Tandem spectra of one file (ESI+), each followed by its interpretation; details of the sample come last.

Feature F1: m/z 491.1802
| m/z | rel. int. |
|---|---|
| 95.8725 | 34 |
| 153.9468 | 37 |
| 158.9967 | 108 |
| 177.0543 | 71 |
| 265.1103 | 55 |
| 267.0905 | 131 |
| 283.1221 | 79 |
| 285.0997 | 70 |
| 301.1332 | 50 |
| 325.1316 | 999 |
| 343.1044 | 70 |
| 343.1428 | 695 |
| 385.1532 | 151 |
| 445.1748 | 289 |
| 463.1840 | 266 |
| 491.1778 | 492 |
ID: No confident match or formula. RT = 3.5 min

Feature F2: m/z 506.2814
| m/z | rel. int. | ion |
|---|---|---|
| 87.0446 | 22 |  |
| 89.0602 | 860 | C4H9O2+ |
| 133.0860 | 999 | C6H13O3+ |
| 177.1121 | 315 | C8H17O4+ |
| 195.1228 | 24 |  |
| 221.1385 | 58 | C10H21O5+ |
| 239.1490 | 72 | C10H23O6+ |
| 283.1749 | 69 | C12H27O7+ |
| 327.2011 | 949 | C14H31O8+ |
ID: Likely formula C20H40O13 ([M+NH4]+, ion C20H44NO13+). Class: Organooxygen compounds. Estimated probability 0.96. RT = 3.4 min.
Ranked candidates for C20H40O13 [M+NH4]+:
OCCOCCOCCOCCOCCOCCOCCOC1OC(CO)C(O)C(O)C1O (in silico): 20%
none of these: 80%

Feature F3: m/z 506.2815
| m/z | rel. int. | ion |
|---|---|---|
| 87.0446 | 29 |  |
| 89.0602 | 879 | C4H9O2+ |
| 107.0705 | 22 |  |
| 133.0860 | 984 | C6H13O3+ |
| 177.1122 | 333 | C8H17O4+ |
| 221.1383 | 52 | C10H21O5+ |
| 239.1492 | 61 | C10H23O6+ |
| 283.1747 | 80 | C12H27O7+ |
| 327.2012 | 999 | C14H31O8+ |
ID: Likely formula C20H40O13 ([M+NH4]+, ion C20H44NO13+). Class: Organooxygen compounds. Estimated probability 0.96. RT = 2.0 min.
Ranked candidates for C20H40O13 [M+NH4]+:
OCCOCCOCCOCCOCCOCCOCCOC1OC(CO)C(O)C(O)C1O (in silico): 20%
none of these: 80%

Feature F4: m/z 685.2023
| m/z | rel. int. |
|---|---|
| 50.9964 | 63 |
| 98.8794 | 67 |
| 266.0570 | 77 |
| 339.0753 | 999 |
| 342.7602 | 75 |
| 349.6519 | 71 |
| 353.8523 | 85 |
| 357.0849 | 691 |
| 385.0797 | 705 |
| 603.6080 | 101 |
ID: Unassigned. RT = 3.3 min

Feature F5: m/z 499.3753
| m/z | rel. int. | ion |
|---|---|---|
| 84.0812 | 17 |  |
| 102.0917 | 132 | C5H12NO+ |
| 116.1072 | 443 | C6H14NO+ |
| 121.0648 | 12 |  |
| 123.1171 | 44 | C9H15+ |
| 138.0914 | 9 |  |
| 142.1228 | 25 | C8H16NO+ |
| 184.1694 | 141 | C11H22NO+ |
| 198.1849 | 31 | C12H24NO+ |
| 202.1074 | 15 |  |
| 302.1965 | 56 | C15H28NO5+ |
| 316.2130 | 12 |  |
| 337.1006 | 10 |  |
| 399.2853 | 52 | C21H39N2O5+ |
| 424.3060 | 14 |  |
| 499.3742 | 999 | precursor |
ID: Likely formula C27H50N2O6 ([M+H]+, ion C27H51N2O6+). Estimated probability 0.96. RT = 1.9 min

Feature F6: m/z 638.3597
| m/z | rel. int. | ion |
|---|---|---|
| 87.0446 | 65 | C4H7O2+ |
| 89.0602 | 999 | C4H9O2+ |
| 131.0703 | 41 | C6H11O3+ |
| 133.0860 | 944 | C6H13O3+ |
| 175.0964 | 24 |  |
| 177.1121 | 366 | C8H17O4+ |
| 221.1383 | 63 | C10H21O5+ |
| 239.1484 | 23 |  |
| 283.1750 | 29 |  |
| 327.1998 | 24 |  |
| 371.2273 | 27 |  |
| 415.2548 | 30 |  |
| 459.2796 | 398 | C20H43O11+ |
ID: Likely formula C26H52O16 ([M+NH4]+, ion C26H56NO16+). Class: Organooxygen compounds. Estimated probability 0.97. RT = 3.8 min.
Ranked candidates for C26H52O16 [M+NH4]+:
OCCOCCOCCOCCOCCOCCOCCOCCOCCOCCOC1OC(CO)C(O)C(O)C1O (in silico): 18%
OCCOCCOCCOCCOCCOCCOCCOCCOCCOCCOCC1OC(O)C(O)C(O)C1O: 4%
none of these: 78%

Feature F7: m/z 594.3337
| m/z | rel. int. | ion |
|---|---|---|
| 87.0446 | 57 | C4H7O2+ |
| 89.0602 | 974 | C4H9O2+ |
| 107.0706 | 27 |  |
| 131.0705 | 30 |  |
| 133.0860 | 999 | C6H13O3+ |
| 177.1122 | 343 | C8H17O4+ |
| 221.1386 | 64 | C10H21O5+ |
| 239.1487 | 23 |  |
| 283.1750 | 31 |  |
| 327.2016 | 36 |  |
| 371.2263 | 40 |  |
| 415.2538 | 456 | C18H39O10+ |
ID: Likely formula C24H48O15 ([M+NH4]+, ion C24H52NO15+). Class: Organooxygen compounds. Estimated probability 0.99. RT = 3.7 min.
Ranked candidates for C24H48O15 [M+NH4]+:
OCCOCCOCCOCCOCCOCCOCCOCCOCCOC1OC(CO)C(O)C(O)C1O (in silico): 21%
none of these: 79%

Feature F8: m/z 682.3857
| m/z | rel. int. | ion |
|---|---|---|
| 87.0445 | 64 | C4H7O2+ |
| 89.0602 | 999 | C4H9O2+ |
| 131.0700 | 44 | C6H11O3+ |
| 133.0860 | 987 | C6H13O3+ |
| 175.0962 | 41 | C8H15O4+ |
| 177.1122 | 393 | C8H17O4+ |
| 221.1385 | 53 | C10H21O5+ |
| 239.1494 | 26 |  |
| 283.1758 | 31 |  |
| 371.2266 | 27 |  |
| 503.3062 | 323 | C22H47O12+ |
ID: Likely formula C28H56O17 ([M+NH4]+, ion C28H60NO17+). Class: Organooxygen compounds. Estimated probability 0.94. RT = 3.9 min.
Ranked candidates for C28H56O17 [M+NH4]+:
OCCOCCOCCOCCOCCOCCOCCOCCOCCOCCOCCOC1OC(CO)C(O)C(O)C1O (in silico): 16%
none of these: 84%

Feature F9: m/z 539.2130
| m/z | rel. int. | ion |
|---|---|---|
| 83.0500 | 51 | C5H7O+ |
| 122.0646 | 27 |  |
| 185.0958 | 24 |  |
| 207.0656 | 39 |  |
| 217.0860 | 448 | C13H13O3+ |
| 229.0859 | 32 |  |
| 237.1265 | 26 |  |
| 245.0813 | 132 | C14H13O4+ |
| 279.1386 | 123 | C19H19O2+ |
| 281.1162 | 28 |  |
| 282.1254 | 48 |  |
| 283.1327 | 87 | C18H19O3+ |
| 295.1304 | 29 |  |
| 297.1480 | 158 | C19H21O3+ |
| 299.1277 | 33 |  |
| 301.1443 | 74 | C18H21O4+ |
| 307.1331 | 151 |  |
| 310.1180 | 46 |  |
| 313.1433 | 85 | C19H21O4+ |
| 315.1592 | 434 | C19H23O4+ |
| 323.1270 | 33 |  |
| 324.1326 | 32 |  |
| 325.1431 | 502 | C20H21O4+ |
| 341.1391 | 29 |  |
| 343.1538 | 999 | C20H23O5+ |
| 365.1401 | 42 |  |
| 383.1482 | 111 |  |
| 407.1468 | 30 |  |
| 421.1652 | 38 |  |
| 437.1583 | 33 |  |
| 443.8762 | 28 |  |
| 449.1624 | 40 |  |
| 467.1702 | 56 | C26H27O8+ (loss of H8O4) |
| 485.1790 | 97 |  |
| 503.1921 | 497 | C26H31O10+ (loss of 2 H2O) |
| 521.2029 | 128 | C26H33O11+ (loss of H2O) |
ID: The ion is C26H35O12+. Estimated probability 1.00. RT = 3.7 min

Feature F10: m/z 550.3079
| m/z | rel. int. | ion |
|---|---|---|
| 87.0447 | 27 |  |
| 89.0602 | 968 | C4H9O2+ |
| 91.0581 | 23 |  |
| 107.0707 | 25 |  |
| 131.0712 | 36 |  |
| 133.0860 | 999 | C6H13O3+ |
| 159.0831 | 42 |  |
| 167.0559 | 30 |  |
| 177.1122 | 368 | C8H17O4+ |
| 221.1388 | 58 | C10H21O5+ |
| 225.0430 | 73 |  |
| 239.0951 | 156 | C15H13NO2+• |
| 239.1490 | 39 |  |
| 283.1765 | 56 | C12H27O7+ |
| 295.1047 | 24 |  |
| 299.0631 | 29 |  |
| 327.2017 | 116 | C14H31O8+ |
| 353.2213 | 21 |  |
| 369.1243 | 23 |  |
| 371.2278 | 686 | C16H35O9+ |
ID: Likely formula C22H44O14 ([M+NH4]+, ion C22H48NO14+). Class: Organooxygen compounds. Estimated probability 0.97. RT = 2.0 min.
Ranked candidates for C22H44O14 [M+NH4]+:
OCCOCCOCCOCCOCCOCCOCCOCCOC1OC(CO)C(O)C(O)C1O (in silico): 20%
none of these: 80%

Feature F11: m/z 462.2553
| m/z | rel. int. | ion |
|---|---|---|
| 89.0602 | 621 | C4H9O2+ |
| 133.0860 | 582 | C6H13O3+ |
| 177.1121 | 232 | C8H17O4+ |
| 195.1225 | 51 | C8H19O5+ |
| 239.1487 | 60 | C10H23O6+ |
| 283.1750 | 999 | C12H27O7+ |
ID: Likely formula C18H36O12 ([M+NH4]+, ion C18H40NO12+). Class: Organooxygen compounds. Estimated probability 0.98. RT = 1.9 min.
Ranked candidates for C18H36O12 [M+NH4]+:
OCCOCCOCCOCCOCCOCCOC1OC(CO)C(O)C(O)C1O (in silico): 20%
none of these: 80%

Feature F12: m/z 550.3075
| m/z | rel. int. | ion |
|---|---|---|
| 87.0447 | 28 |  |
| 89.0602 | 999 | C4H9O2+ |
| 107.0705 | 21 |  |
| 131.0705 | 25 |  |
| 133.0860 | 990 | C6H13O3+ |
| 177.1121 | 380 | C8H17O4+ |
| 221.1382 | 62 | C10H21O5+ |
| 239.1485 | 30 |  |
| 283.1746 | 55 | C12H27O7+ |
| 327.2010 | 60 | C14H31O8+ |
| 371.2274 | 727 | C16H35O9+ |
ID: Likely formula C22H44O14 ([M+NH4]+, ion C22H48NO14+). Class: Organooxygen compounds. Estimated probability 0.99. RT = 3.5 min.
Ranked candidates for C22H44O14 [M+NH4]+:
OCCOCCOCCOCCOCCOCCOCCOCCOC1OC(CO)C(O)C(O)C1O (in silico): 20%
none of these: 80%

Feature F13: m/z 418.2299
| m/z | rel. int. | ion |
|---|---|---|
| 89.0602 | 372 | C4H9O2+ |
| 121.0650 | 25 |  |
| 133.0860 | 412 | C6H13O3+ |
| 151.0965 | 38 |  |
| 177.1121 | 87 | C8H17O4+ |
| 195.1227 | 41 | C8H19O5+ |
| 239.1487 | 999 | C10H23O6+ |
ID: Likely formula C16H32O11 ([M+NH4]+, ion C16H36NO11+). Class: Organooxygen compounds. Estimated probability 1.00. RT = 1.9 min.
Ranked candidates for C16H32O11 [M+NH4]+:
OCCOCCOCCOCCOCCOC1OC(CO)C(O)C(O)C1O (in silico): 20%
none of these: 80%

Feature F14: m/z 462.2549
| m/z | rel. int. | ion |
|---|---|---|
| 89.0602 | 649 | C4H9O2+ |
| 133.0860 | 573 | C6H13O3+ |
| 177.1121 | 242 | C8H17O4+ |
| 195.1231 | 54 | C8H19O5+ |
| 239.1492 | 57 | C10H23O6+ |
| 283.1751 | 999 | C12H27O7+ |
ID: Likely formula C18H36O12 ([M+NH4]+, ion C18H40NO12+). Class: Organooxygen compounds. Estimated probability 0.98. RT = 3.1 min.
Ranked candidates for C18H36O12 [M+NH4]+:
OCCOCCOCCOCCOCCOCCOC1OC(CO)C(O)C(O)C1O (in silico): 20%
none of these: 80%

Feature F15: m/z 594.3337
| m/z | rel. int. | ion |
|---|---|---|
| 53.0138 | 43 |  |
| 66.9128 | 50 |  |
| 89.0602 | 999 | C4H9O2+ |
| 133.0861 | 867 | C6H13O3+ |
| 177.1119 | 388 | C8H17O4+ |
| 180.8389 | 81 |  |
| 239.8348 | 55 |  |
| 256.8855 | 59 |  |
| 338.0502 | 107 |  |
| 371.2301 | 62 |  |
| 415.2530 | 430 | C18H39O10+ |
| 557.7587 | 70 |  |
| 570.0767 | 65 |  |
ID: Likely formula C24H48O15 ([M+NH4]+, ion C24H52NO15+). Class: Organooxygen compounds. Estimated probability 0.96. RT = 3.2 min.
Ranked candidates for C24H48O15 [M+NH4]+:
OCCOCCOCCOCCOCCOCCOCCOCCOCCOC1OC(CO)C(O)C(O)C1O (in silico): 21%
none of these: 79%

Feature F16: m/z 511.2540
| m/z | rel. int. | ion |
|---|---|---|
| 83.0862 | 42 | C6H11+ |
| 85.0288 | 34 | C4H5O2+ |
| 121.1011 | 27 | C9H13+ |
| 144.8196 | 18 |  |
| 177.0546 | 62 | C10H9O3+ |
| 177.1557 | 18 |  |
| 191.0697 | 21 |  |
| 195.0655 | 24 |  |
| 203.0690 | 34 |  |
| 215.1065 | 49 | C14H15O2+ |
| 217.0860 | 558 | C13H13O3+ |
| 229.0858 | 157 | C14H13O3+ |
| 231.1015 | 77 | C14H15O3+ |
| 243.1019 | 84 | C15H15O3+ |
| 245.1174 | 38 | C15H17O3+ |
| 257.1169 | 24 |  |
| 271.1324 | 47 | C17H19O3+ |
| 271.1688 | 46 | C18H23O2+ |
| 285.1488 | 22 |  |
| 295.1699 | 51 |  |
| 313.1799 | 660 | C20H25O3+ |
| 331.1905 | 220 | C20H27O4+ |
| 341.1578 | 55 |  |
| 349.2031 | 37 |  |
| 493.2423 | 103 | C26H37O9+ (loss of H2O) |
| 511.2539 | 999 | precursor |
ID: Likely formula C26H38O10 ([M+H]+, ion C26H39O10+). Class: Prenol lipids. Estimated probability 0.96. RT = 3.9 min

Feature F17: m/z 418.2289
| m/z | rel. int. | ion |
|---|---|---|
| 89.0602 | 367 | C4H9O2+ |
| 133.0860 | 393 | C6H13O3+ |
| 151.0961 | 40 |  |
| 177.1121 | 79 | C8H17O4+ |
| 195.1225 | 36 |  |
| 239.1488 | 999 | C10H23O6+ |
ID: Likely formula C16H32O11 ([M+NH4]+, ion C16H36NO11+). Class: Organooxygen compounds. Estimated probability 1.00. RT = 2.7 min.
Ranked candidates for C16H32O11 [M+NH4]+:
OCCOCCOCCOCCOCCOC1OC(CO)C(O)C(O)C1O (in silico): 20%
none of these: 80%

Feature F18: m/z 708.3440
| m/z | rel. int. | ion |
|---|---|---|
| 163.0390 | 21 |  |
| 179.0707 | 36 |  |
| 191.0702 | 29 |  |
| 197.0808 | 47 | C10H13O4+ |
| 205.0858 | 28 |  |
| 209.0811 | 185 | C11H13O4+ |
| 219.1011 | 117 | C13H15O3+ |
| 221.1174 | 61 | C13H17O3+ |
| 237.1118 | 39 |  |
| 243.1027 | 20 |  |
| 295.1699 | 28 |  |
| 313.1797 | 286 | C20H25O3+ |
| 331.1902 | 999 | C20H27O4+ |
| 349.2009 | 413 | C20H29O5+ |
| 367.2113 | 124 | C20H31O6+ |
ID: Likely formula C32H50O16 ([M+NH4]+, ion C32H54NO16+). Class: Prenol lipids. Estimated probability 0.91. RT = 3.9 min

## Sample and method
Source: Plectranthus barbatus
Acquired on: Orbitrap Fusion
Study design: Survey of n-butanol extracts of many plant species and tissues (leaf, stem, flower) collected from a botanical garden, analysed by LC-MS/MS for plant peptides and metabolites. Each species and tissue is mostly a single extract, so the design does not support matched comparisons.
Setting: botanical garden, adult live plants
Material: leaf
Data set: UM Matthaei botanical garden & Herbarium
